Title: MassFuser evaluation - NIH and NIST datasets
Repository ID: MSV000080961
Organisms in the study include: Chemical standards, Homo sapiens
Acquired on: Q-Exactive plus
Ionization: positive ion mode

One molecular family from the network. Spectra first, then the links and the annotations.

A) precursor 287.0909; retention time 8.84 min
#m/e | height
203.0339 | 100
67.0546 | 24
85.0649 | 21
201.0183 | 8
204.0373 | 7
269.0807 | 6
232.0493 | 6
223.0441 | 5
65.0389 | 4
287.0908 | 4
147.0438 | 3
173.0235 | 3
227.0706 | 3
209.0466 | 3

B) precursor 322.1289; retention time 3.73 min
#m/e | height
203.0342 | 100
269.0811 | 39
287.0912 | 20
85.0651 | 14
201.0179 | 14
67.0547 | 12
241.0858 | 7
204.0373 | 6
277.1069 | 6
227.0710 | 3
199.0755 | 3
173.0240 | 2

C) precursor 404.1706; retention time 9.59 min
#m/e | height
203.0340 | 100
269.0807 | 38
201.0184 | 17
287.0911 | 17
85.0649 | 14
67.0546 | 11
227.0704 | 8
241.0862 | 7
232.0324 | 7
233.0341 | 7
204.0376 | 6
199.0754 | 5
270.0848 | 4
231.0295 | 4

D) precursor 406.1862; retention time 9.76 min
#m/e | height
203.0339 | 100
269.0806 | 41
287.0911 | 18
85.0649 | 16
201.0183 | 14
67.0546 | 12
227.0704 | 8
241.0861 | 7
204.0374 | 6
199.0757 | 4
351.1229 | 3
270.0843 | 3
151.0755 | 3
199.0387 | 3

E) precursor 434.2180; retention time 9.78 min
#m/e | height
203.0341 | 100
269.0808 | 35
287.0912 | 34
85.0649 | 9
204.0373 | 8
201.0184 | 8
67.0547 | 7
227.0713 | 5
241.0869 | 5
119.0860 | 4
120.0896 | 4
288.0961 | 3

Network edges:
D - B: 84.0573 (+C5H8O)
E - B: 112.0891 (+C7H12O)
C - B: 82.0417 (+C5H6O)
B - A: 35.0380 (+H5NO)

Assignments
B: Putatively Heraclenol (C16H16O6, [M+NH4]+): CC(C)(O)C(O)COc1c2occc2cc2ccc(=O)oc12 Could also be Oxypeucedanin (CC(C)(O)C(O)COc1c2ccoc2cc2oc(=O)ccc12).
D: C21H24O7, [M+NH4]+: Heraclenol 2'-(3-methylbutanoate) or an isomer (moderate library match). CC(C)CC(=O)OC(COc1c2occc2cc2ccc(=O)oc12)C(C)(C)O
E: Likely formula C23H28O7 ([M+NH4]+, ion C23H32NO7+).
C: Tentative: [3-hydroxy-3-methyl-1-(7-oxofuro[3,2-g]chromen-9-yl)oxybutan-2-yl] (Z)-2-methylbut-2-enoate (C21H22O7, [M+NH4]+), CC=C(C)C(=O)OC(COc1c2occc2cc2ccc(=O)oc12)C(C)(C)O, or a close isomer.
A: Ion formula C16H15O5+; adduct and structure open.
